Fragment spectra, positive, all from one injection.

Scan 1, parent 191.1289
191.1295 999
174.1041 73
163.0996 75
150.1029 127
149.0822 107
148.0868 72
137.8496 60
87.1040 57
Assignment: Composition C10H15N4+; not identified further. It comes off at 836 s.
Peak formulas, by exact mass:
  m/z 148.0868 C8H10N3+ (loss of C2H5N)
  m/z 149.0822 C7H9N4+ (loss of C3H6)
  m/z 150.1029 C8H12N3+ (loss of C2H3N)
  m/z 191.1295 precursor

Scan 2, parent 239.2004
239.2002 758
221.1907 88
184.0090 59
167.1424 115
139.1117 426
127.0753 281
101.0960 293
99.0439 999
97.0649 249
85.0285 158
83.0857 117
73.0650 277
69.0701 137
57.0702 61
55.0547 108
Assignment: Composition C15H27O2+; not identified further. It comes off at 637 s.
Peak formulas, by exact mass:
  m/z 55.0547 C4H7+
  m/z 57.0702 C4H9+
  m/z 69.0701 C5H9+
  m/z 73.0650 C4H9O+
  m/z 83.0857 C6H11+
  m/z 85.0285 C4H5O2+
  m/z 97.0649 C6H9O+
  m/z 99.0439 C5H7O2+
  m/z 101.0960 C6H13O+
  m/z 127.0753 C7H11O2+
  m/z 139.1117 C9H15O+
  m/z 167.1424 C11H19O+ (loss of C4H8O)
  m/z 221.1907 C15H25O+ (loss of H2O)
  m/z 239.2002 precursor

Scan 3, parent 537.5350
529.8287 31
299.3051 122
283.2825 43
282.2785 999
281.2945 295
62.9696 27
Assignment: Ion C34H69N2O2+, likely [M+H]+ of C34H68N2O2; structure open. Class: Fatty Acyls. It comes off at 774 s.
Ranked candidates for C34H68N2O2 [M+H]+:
  N-[2-(hexadecanoylamino)ethyl]hexadecanamide, CCCCCCCCCCCCCCCC(=O)NCCNC(=O)CCCCCCCCCCCCCCC 0.54
  not listed 0.46
Peak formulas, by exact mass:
  m/z 281.2945 C18H37N2+
  m/z 282.2785 C18H36NO+
  m/z 299.3051 C18H39N2O+

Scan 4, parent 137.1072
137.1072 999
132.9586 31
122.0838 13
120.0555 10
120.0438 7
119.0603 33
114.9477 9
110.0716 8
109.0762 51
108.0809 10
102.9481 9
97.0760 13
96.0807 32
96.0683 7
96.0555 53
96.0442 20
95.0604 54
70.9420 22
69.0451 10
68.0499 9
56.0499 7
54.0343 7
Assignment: Composition C8H13N2+; not identified further. It comes off at 827 s.
Peak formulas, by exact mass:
  m/z 54.0343 C3H4N+ (loss of C5H9N)
  m/z 56.0499 C3H6N+ (loss of C5H7N)
  m/z 68.0499 C4H6N+ (loss of C4H7N)
  m/z 69.0451 C3H5N2+ (loss of C5H8)
  m/z 95.0604 C5H7N2+ (loss of C3H6)
  m/z 96.0807 C6H10N+ (loss of C2H3N)
  m/z 97.0760 C5H9N2+ (loss of C3H4)
  m/z 108.0809 C7H10N+ (loss of CH3N)
  m/z 109.0762 C6H9N2+ (loss of C2H4)
  m/z 122.0838 C7H10N2+•
  m/z 137.1072 precursor

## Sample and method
Instrument: Q Exactive
Run type: blank
Method: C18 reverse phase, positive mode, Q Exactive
Data set: ONR Primary - Stool
